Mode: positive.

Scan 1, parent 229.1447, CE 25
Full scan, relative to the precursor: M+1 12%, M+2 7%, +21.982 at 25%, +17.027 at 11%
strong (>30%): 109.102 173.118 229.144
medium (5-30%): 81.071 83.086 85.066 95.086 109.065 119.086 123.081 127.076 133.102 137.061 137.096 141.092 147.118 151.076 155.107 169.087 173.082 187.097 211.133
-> No annotation. RT = 43 s

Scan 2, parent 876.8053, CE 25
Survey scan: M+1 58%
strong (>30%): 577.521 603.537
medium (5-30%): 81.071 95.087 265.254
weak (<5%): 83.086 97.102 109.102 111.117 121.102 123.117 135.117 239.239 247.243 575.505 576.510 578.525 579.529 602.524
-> Lipid: TG 52:2 (C55H102O6, [M+NH4]+). RT = 44 s.
Peaks:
  81.071 C6H9+
  83.086 C6H11+
  95.087 C7H11+
  97.102 C7H13+
  109.102 C8H13+

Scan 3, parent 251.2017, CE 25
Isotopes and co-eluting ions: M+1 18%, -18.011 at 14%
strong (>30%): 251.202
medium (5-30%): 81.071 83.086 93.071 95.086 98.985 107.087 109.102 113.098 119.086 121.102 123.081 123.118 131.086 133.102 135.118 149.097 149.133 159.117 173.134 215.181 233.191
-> Composition C16H27O2+; not identified further. Confidence 1.00. RT = 47 s.
Peaks:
  81.071 C6H9+
  83.086 C6H11+
  93.071 C7H9+
  95.086 C7H11+
  107.087 C8H11+
  109.102 C8H13+
  113.098 C7H13O+
  119.086 C9H11+
  121.102 C9H13+
  123.081 C8H11O+
  123.118 C9H15+
  131.086 C10H11+
  133.102 C10H13+
  135.118 C10H15+
  149.097 C10H13O+
  149.133 C11H17+
  173.134 C13H17+ (loss of C3H10O2)
  215.181 C16H23+ (loss of 2 H2O)
  233.191 C16H25O+ (loss of H2O)
  251.202 precursor

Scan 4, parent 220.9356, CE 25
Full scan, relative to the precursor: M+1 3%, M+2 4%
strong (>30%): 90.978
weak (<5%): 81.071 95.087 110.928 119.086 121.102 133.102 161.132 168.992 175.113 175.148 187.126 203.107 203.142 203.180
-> Unassigned. RT = 47 s

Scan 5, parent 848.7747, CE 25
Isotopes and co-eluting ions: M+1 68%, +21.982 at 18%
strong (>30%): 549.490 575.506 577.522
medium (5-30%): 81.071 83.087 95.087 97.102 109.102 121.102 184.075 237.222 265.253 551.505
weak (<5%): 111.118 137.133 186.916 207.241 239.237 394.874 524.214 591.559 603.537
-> Lipid: TG 50:2 (C53H98O6, [M+NH4]+). RT = 47 s.
Peaks:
  81.071 C6H9+
  83.087 C6H11+
  95.087 C7H11+
  97.102 C7H13+
  109.102 C8H13+
  121.102 C9H13+
  137.133 C10H17+
  237.222 C16H29O+
  577.522 C37H69O4+

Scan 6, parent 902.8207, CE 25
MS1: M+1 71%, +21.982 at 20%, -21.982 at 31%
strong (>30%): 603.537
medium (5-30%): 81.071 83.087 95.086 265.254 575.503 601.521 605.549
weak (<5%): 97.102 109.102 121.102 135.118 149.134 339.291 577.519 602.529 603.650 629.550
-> [M+NH4]+ of TG 54:3, C57H104O6 (rule-based lipid annotation). Sum composition; the individual chains are not resolved. RT = 48 s.
Peaks:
  81.071 C6H9+
  83.087 C6H11+
  95.086 C7H11+
  109.102 C8H13+
  121.102 C9H13+
  135.118 C10H15+
  265.254 C18H33O+

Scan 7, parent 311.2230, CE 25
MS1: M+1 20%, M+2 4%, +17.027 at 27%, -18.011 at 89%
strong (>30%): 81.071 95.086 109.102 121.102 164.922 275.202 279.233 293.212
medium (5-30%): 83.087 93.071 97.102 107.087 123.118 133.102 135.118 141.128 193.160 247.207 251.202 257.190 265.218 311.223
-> Composition C18H31O4+; not identified further. Confidence 1.00. RT = 49 s.
Peaks:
  81.071 C6H9+
  83.087 C6H11+
  93.071 C7H9+
  95.086 C7H11+
  97.102 C7H13+
  107.087 C8H11+
  109.102 C8H13+
  121.102 C9H13+
  123.118 C9H15+
  133.102 C10H13+
  135.118 C10H15+
  141.128 C9H17O+
  193.160 C13H21O+
  251.202 C16H27O2+ (loss of C2H4O2)
  265.218 C17H29O2+ (loss of CH2O2)
  275.202 C18H27O2+ (loss of 2 H2O)
  311.223 precursor

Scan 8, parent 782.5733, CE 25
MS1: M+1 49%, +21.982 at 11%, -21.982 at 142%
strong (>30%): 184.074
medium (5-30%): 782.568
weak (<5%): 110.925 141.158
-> Composition C42H82NNaO8P+; not identified further. Likely class: Glycerophospholipids. Another ion of the same compound would help confirm this. Confidence 0.90. RT = 49 s

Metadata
Source: Mus musculus
MS platform: Thermo Q Exactive Plus Orbitrap
Sample metadata: genotype: wild type; treatment: normal diet; time: 16 weeks; material: liver; method: positive mode, reversed phase C18; chromatography: Reversed phase; ACQUITY UPLC CSH C18 (100 x 2.1mm,1.7um)
Data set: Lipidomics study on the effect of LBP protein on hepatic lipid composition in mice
